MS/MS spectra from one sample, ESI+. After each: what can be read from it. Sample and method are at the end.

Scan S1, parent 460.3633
159.0649 1000 C7H11O4+
119.0854 696 C9H11+
88.1120 673
102.1274 638
383.3157 616 C23H43O4+ (loss of C2H7NO2)
59.0602 224
102.1368 208
101.0030 178
51.9297 177
76.0073 176
Annotation?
The ion is C25H50NO6+. Estimated probability 0.96. It comes off at 1181 s. Collision energy 30.

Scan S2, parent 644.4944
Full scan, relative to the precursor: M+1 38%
133.0857 1000 C6H13O3+
89.0595 769 C4H9O2+
177.1123 291 C8H17O4+
88.1117 204
589.8799 190
137.0750 187
232.2870 169
What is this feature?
The ion is C32H70NO11+. Estimated probability 0.99. It comes off at 1181 s. Collision energy 30.

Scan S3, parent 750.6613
88.1120 1000
507.4405 353 C32H59O4+
491.4122 97
83.0856 51 C6H11+
109.1014 44 C8H13+
95.0854 43 C7H11+
81.0699 36
121.1009 36
508.4463 33
507.5290 31
What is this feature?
The ion is C46H88NO6+. Likely class: Glycerolipids. Estimated probability 0.98. It comes off at 1182 s. Collision energy 30.

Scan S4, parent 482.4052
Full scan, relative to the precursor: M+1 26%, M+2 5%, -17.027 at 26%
89.0595 1000
133.0861 849
283.1756 524 C12H27O7+
177.1121 341
193.1360 152
146.8312 141
102.1266 140
60.9402 136
97.0644 128 C6H9O+
224.9926 125
What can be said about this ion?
C25H56NO7+; most likely C25H52O7 as [M+NH4]+. No structure assigned. Estimated probability 0.91. It comes off at 1182 s. Collision energy 30.
Structure candidates for C25H52O7 [M+NH4]+, most likely first: CCCCCCCCCCCCCOCCOCCOCCOCCOCCOCCO: 0.28; CCCCCCCCCCCC(C)OCCOCCOCCOCCOCCOCCO (in silico): 0.06; other: 0.66

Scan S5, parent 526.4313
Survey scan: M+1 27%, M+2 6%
133.0858 1000
89.0595 828
327.2005 304 C14H31O8+
177.1123 229
88.1117 166
366.3431 92
432.2273 79
Annotation?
C27H60NO8+; most likely C27H56O8 as [M+NH4]+. No structure assigned. Estimated probability 0.97. It comes off at 1182 s. Collision energy 30.
Structure candidates for C27H56O8 [M+NH4]+, most likely first: CCCCCCCCCCCCCOCCOCCOCCOCCOCCOCCOCCO: 0.19; CCCCCCCCCCCC(C)OCCOCCOCCOCCOCCOCCOCCO (in silico): 0.10; other: 0.71

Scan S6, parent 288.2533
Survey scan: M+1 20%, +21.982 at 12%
106.0861 1000 C4H12NO2+
88.0755 372 C4H10NO+
227.2005 234 C14H27O2+ (loss of C2H7NO)
288.2520 195 C16H34NO3+ precursor
Best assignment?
[M+H]+ of C16H33NO3: Lauryl diethanolamide, CCCCCCCCCCCC(=O)N(CCO)CCO, or an isomer much like it. Estimated probability 0.99. It comes off at 1184 s. Collision energy 30.
Structure candidates for C16H33NO3 [M+H]+, most likely first: Lauryl diethanolamide, CCCCCCCCCCCC(=O)N(CCO)CCO: 0.16; other: 0.84

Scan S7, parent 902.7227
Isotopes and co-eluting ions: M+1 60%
583.4716 1000 C38H63O4+
95.0854 678 C7H11+
201.1643 675 C15H21+
131.0857 670 C10H11+
119.0856 638 C9H11+
299.2583 531 C18H35O3+
145.1014 361 C11H13+
159.1170 355 C12H15+
133.1011 352 C10H13+
135.1173 342 C10H15+
What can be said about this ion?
The ion is C58H96NO6+. Estimated probability 1.00. It comes off at 1184 s. Collision energy 30.

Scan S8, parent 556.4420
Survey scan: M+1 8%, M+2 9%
133.0857 1000 C6H13O3+
89.0596 917 C4H9O2+
88.1117 404
177.1128 361 C8H17O4+
371.2281 234 C16H35O9+
167.9891 141
Identity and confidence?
The ion is C28H62NO9+. Likely class: Organooxygen compounds. Estimated probability 1.00. It comes off at 1184 s. Collision energy 30.

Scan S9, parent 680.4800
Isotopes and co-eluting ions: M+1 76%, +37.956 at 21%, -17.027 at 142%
551.3282 1000 C34H48O4P+
208.8775 549
276.2214 516
115.0741 510
Which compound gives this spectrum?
The ion is C42H67NO4P+. This ion alone may not settle the call. Estimated probability 0.95. It comes off at 1184 s. Collision energy 30.

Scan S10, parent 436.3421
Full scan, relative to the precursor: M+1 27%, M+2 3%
149.0231 1000 C8H5O3+
167.0337 233 C8H7O4+
71.0854 154 C5H11+
57.0698 73 C4H9+
74.0963 65
88.1119 53
59.0604 32
113.1322 27
102.1275 23
What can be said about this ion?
C26H46NO4+; most likely C26H42O4 as [M+NH4]+. No structure assigned. Estimated probability 0.97. It comes off at 1185 s. Collision energy 30.

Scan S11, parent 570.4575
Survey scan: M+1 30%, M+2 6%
133.0856 1000 C6H13O3+
89.0595 902 C4H9O2+
177.1129 240
88.1118 193
371.2300 189
73.9873 88
131.0707 75 C6H11O3+
What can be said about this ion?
C29H64NO9+; most likely C29H60O9 as [M+NH4]+. No structure assigned. Estimated probability 0.94. It comes off at 1185 s. Collision energy 30.
Structure candidates for C29H60O9 [M+NH4]+, most likely first: CCCCCCCCCCCC(C)OCCOCCOCCOCCOCCOCCOCCOCCO: 0.26; CCCCCCCCCCCCCOCCOCCOCCOCCOCCOCCOCCOCCO: 0.14; CCCCCCCCCCC(CC)OCCOCCOCCOCCOCCOCCOCCOCCO (in silico): 0.04; CCCCCCC(CCCCCC)OCCOCCOCCOCCOCCOCCOCCOCCO (in silico): 0.03; other: 0.53

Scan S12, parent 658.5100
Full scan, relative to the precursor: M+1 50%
89.0598 1000 C4H9O2+
133.0859 907 C6H13O3+
177.1131 287
88.1119 231
90.1205 140
111.9626 140
Identity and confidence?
The ion is C33H72NO11+. Estimated probability 0.97. It comes off at 1186 s. Collision energy 30.

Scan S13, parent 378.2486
97.0654 1000 C6H9O+
88.1116 760 C5H14N+
99.0438 711 C5H7O2+
50.9270 646
Annotation?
The ion is C18H36NO7+. Estimated probability 0.93. It comes off at 1186 s. Collision energy 30.

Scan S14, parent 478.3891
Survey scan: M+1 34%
88.1120 1000 C5H14N+
What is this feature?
The ion is C29H52NO4+. Estimated probability 0.97. It comes off at 1187 s. Collision energy 30.

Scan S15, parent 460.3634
159.0651 1000 C7H11O4+
88.1117 853
383.3155 695 C23H43O4+ (loss of C2H7NO2)
119.0855 548 C9H11+
381.4488 189
74.0961 168
69.9786 167
165.0238 162
What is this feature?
The ion is C25H50NO6+. Estimated probability 0.96. It comes off at 1187 s. Collision energy 30.

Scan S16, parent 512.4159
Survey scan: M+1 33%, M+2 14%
133.0857 1000 C6H13O3+
89.0597 644 C4H9O2+
88.1119 361
283.2613 218
177.1127 217 C8H17O4+
327.2052 177
266.1731 130
499.7480 128
158.9199 124
Which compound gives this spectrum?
The ion is C26H58NO8+. Estimated probability 0.99. It comes off at 1187 s. Collision energy 30.

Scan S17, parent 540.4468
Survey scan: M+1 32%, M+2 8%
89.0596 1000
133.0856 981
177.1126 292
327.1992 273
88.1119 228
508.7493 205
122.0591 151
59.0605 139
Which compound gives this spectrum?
The ion is C28H62NO8+. Estimated probability 0.98. It comes off at 1187 s. Collision energy 30.

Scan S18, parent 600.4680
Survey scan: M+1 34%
133.0856 1000 C6H13O3+
89.0599 921 C4H9O2+
177.1132 502
88.1117 349
575.6185 220
89.0660 168
Annotation?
The ion is C30H66NO10+. Estimated probability 0.99. It comes off at 1188 s. Collision energy 30.

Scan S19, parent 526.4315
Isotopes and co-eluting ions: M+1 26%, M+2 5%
133.0858 1000
89.0595 939
327.2011 344 C14H31O8+
177.1124 294
88.1122 206
522.0161 91
467.0660 91
456.2668 88
501.0081 81
Identity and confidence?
The ion is C27H60NO8+. Estimated probability 0.99. It comes off at 1188 s. Collision energy 30.

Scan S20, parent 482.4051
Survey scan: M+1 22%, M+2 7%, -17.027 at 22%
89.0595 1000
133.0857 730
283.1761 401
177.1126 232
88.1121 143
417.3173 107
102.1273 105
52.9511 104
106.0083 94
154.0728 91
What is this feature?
C25H56NO7+; most likely C25H52O7 as [M+NH4]+. No structure assigned. Estimated probability 0.92. It comes off at 1188 s. Collision energy 30.
Structure candidates for C25H52O7 [M+NH4]+, most likely first: CCCCCCCCCCCCCOCCOCCOCCOCCOCCOCCO: 0.28; CCCCCCCCCCCC(C)OCCOCCOCCOCCOCCOCCO (in silico): 0.06; other: 0.66

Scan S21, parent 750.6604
88.1120 1000
493.4259 187 C31H57O4+
507.4439 122
123.1174 53 C9H15+
95.0854 53 C7H11+
81.0700 51 C6H9+
479.4111 47
109.1010 46 C8H13+
465.3900 44
519.4426 43
What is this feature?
The ion is C46H88NO6+. Likely class: Glycerolipids. Estimated probability 0.98. It comes off at 1189 s. Collision energy 30.

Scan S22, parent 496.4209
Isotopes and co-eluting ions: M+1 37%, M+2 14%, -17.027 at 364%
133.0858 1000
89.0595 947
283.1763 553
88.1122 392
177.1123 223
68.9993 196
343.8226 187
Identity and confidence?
The ion is C26H58NO7+. Estimated probability 0.92. It comes off at 1189 s. Collision energy 30.

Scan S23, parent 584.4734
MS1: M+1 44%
133.0860 1000 C6H13O3+
89.0594 876 C4H9O2+
88.1120 287
102.1277 175
177.1117 144 C8H17O4+
62.0558 143
385.1517 139
94.9452 134
327.2012 128 C14H31O8+
67.9749 126
Annotation?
The ion is C30H66NO9+. Estimated probability 0.97. It comes off at 1189 s. Collision energy 30.

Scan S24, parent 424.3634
133.0858 1000
88.1120 623
89.0595 592
239.1488 574 C10H23O6+
56.8947 391
88.9385 341
Annotation?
The ion is C22H50NO6+. Likely class: Organooxygen compounds. Estimated probability 0.98. It comes off at 1189 s. Collision energy 30.

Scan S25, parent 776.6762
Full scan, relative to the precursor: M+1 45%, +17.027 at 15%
533.4545 1000 C34H61O4+
519.4399 708 C33H59O4+
505.4265 413
135.1169 397 C10H15+
89.0598 346
83.0854 335 C6H11+
95.0856 302 C7H11+
121.1015 264 C9H13+
491.4077 211 C31H55O4+
109.1009 208 C8H13+
Identity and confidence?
[M+NH4]+ of TG 45:3, C48H86O6 (rule-based lipid annotation). It comes off at 1189 s. Collision energy 30.

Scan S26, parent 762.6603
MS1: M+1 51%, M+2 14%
505.4250 1000 C32H57O4+
519.4405 827 C33H59O4+
297.2422 491 C18H33O3+
121.1009 356 C9H13+
135.1167 288 C10H15+
533.4562 227 C34H61O4+
109.1009 227 C8H13+
95.0853 180 C7H11+
81.0698 180 C6H9+
83.0854 171 C6H11+
Identity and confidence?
[M+NH4]+ of TG 44:3, C47H84O6 (rule-based lipid annotation). Only the total of carbons and double bonds is known. It comes off at 1190 s. Collision energy 30.

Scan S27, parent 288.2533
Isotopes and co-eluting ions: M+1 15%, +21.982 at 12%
106.0859 1000 C4H12NO2+
88.0754 376 C4H10NO+
227.2007 261 C14H27O2+ (loss of C2H7NO)
288.2531 185 C16H34NO3+ precursor
136.9326 81
135.9874 66
222.9313 63
77.0276 58
Which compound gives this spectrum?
[M+H]+ of C16H33NO3: Lauryl diethanolamide, CCCCCCCCCCCC(=O)N(CCO)CCO, or an isomer much like it. Estimated probability 0.98. It comes off at 1190 s. Collision energy 30.
Structure candidates for C16H33NO3 [M+H]+, most likely first: Lauryl diethanolamide, CCCCCCCCCCCC(=O)N(CCO)CCO: 0.16; other: 0.84

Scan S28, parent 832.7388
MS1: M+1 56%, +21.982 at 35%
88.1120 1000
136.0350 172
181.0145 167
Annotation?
The ion is C52H98NO6+. Estimated probability 0.90. It comes off at 1190 s. Collision energy 30.

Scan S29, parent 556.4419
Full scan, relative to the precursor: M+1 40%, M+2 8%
89.0594 1000 C4H9O2+
133.0858 986 C6H13O3+
177.1124 350 C8H17O4+
88.1121 257
290.9782 169
487.2733 161
279.7089 146
What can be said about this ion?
The ion is C28H62NO9+. Estimated probability 1.00. It comes off at 1191 s. Collision energy 30.

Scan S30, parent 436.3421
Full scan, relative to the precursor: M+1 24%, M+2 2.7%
149.0232 1000 C8H5O3+
167.0337 233 C8H7O4+
71.0854 137 C5H11+
57.0698 79 C4H9+
74.0964 45
88.1118 45
59.0603 41
113.1323 24
99.0440 23
150.0267 20
Best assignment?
C26H46NO4+; most likely C26H42O4 as [M+NH4]+. No structure assigned. Likely class: Benzene and substituted derivatives. Estimated probability 0.97. It comes off at 1191 s. Collision energy 30.

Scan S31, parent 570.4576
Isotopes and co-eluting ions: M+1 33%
89.0596 1000 C4H9O2+
133.0857 994 C6H13O3+
177.1124 277 C8H17O4+
371.2288 264
88.1122 140
125.9409 114
142.0101 113
Identity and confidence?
C29H64NO9+; most likely C29H60O9 as [M+NH4]+. No structure assigned. Likely class: Organooxygen compounds. Estimated probability 0.94. It comes off at 1192 s. Collision energy 30.
Structure candidates for C29H60O9 [M+NH4]+, most likely first: CCCCCCCCCCCC(C)OCCOCCOCCOCCOCCOCCOCCOCCO: 0.26; CCCCCCCCCCCCCOCCOCCOCCOCCOCCOCCOCCOCCO: 0.14; CCCCCCCCCCC(CC)OCCOCCOCCOCCOCCOCCOCCOCCO (in silico): 0.04; CCCCCCC(CCCCCC)OCCOCCOCCOCCOCCOCCOCCOCCO (in silico): 0.03; other: 0.53

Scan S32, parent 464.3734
74.0963 1000 C4H12N+
88.1119 405 C5H14N+
102.1279 188 C6H16N+
325.1732 112
427.4000 109
73.9523 88
What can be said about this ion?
The ion is C28H50NO4+. Estimated probability 0.98. It comes off at 1192 s. Collision energy 30.

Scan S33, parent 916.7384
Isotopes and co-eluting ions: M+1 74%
597.4871 1000 C39H65O4+
109.1018 581 C8H13+
201.1640 511 C15H21+
121.1012 478 C9H13+
133.1011 429 C10H13+
131.0856 417 C10H11+
107.0855 320 C8H11+
147.1173 317 C11H15+
145.1018 303 C11H13+
159.1180 283
Annotation?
The ion is C59H98NO6+. Estimated probability 1.00. It comes off at 1192 s. Collision energy 30.

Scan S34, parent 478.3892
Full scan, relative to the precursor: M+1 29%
88.1120 1000 C5H14N+
What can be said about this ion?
The ion is C29H52NO4+. Estimated probability 0.97. It comes off at 1193 s. Collision energy 30.

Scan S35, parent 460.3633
159.0649 1000 C7H11O4+
88.1119 917
119.0855 531 C9H11+
383.3150 526 C23H43O4+ (loss of C2H7NO2)
102.1266 340
153.8891 185
Best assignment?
The ion is C25H50NO6+. Estimated probability 0.96. It comes off at 1193 s. Collision energy 30.

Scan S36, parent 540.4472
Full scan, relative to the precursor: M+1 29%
133.0857 1000
89.0596 809
177.1120 335
327.2018 311 C14H31O8+
88.1120 252
256.2628 183 C16H34NO+
62.9905 154
203.9236 149
265.0476 138
Identity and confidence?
The ion is C28H62NO8+. Estimated probability 0.98. It comes off at 1193 s. Collision energy 30.

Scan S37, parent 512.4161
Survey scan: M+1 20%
133.0858 1000 C6H13O3+
89.0597 574 C4H9O2+
327.2010 340 C14H31O8+
88.1119 167
316.8945 143
110.9676 135
82.9843 119
What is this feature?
C26H58NO8+; most likely C26H54O8 as [M+NH4]+. No structure assigned. Estimated probability 0.92. It comes off at 1193 s. Collision energy 30.
Structure candidates for C26H54O8 [M+NH4]+, most likely first: Dodecylheptaglycol, CCCCCCCCCCCCOCCOCCOCCOCCOCCOCCOCCO: 0.30; CCCCCCCCCCC(C)OCCOCCOCCOCCOCCOCCOCCO (in silico): 0.05; other: 0.65

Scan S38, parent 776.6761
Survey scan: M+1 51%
533.4565 1000 C34H61O4+
519.4407 358 C33H59O4+
491.4094 280 C31H55O4+
505.4250 230 C32H57O4+
121.1010 202 C9H13+
135.1167 178 C10H15+
109.1010 159 C8H13+
83.0855 152 C6H11+
95.0854 138 C7H11+
209.1898 112 C14H25O+
Which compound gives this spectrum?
triacylglycerol; TG 45:3; C48H86O6; [M+NH4]+. Only the total of carbons and double bonds is known. It comes off at 1194 s. Collision energy 30.

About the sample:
Species: Caenorhabditis elegans
MS platform: Thermo Orbitrap ID-X Tribrid
Study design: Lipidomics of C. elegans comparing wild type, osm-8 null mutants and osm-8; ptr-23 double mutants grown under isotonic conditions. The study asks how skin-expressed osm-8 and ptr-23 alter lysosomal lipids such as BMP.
Sample: time: day 1 adult; genotype: osm-8(dr170) mutant; method: positive mode lipidomics, C18; material: whole worms (day 1 adults); medium: NGM plates with OP50, 51 mM NaCl
Data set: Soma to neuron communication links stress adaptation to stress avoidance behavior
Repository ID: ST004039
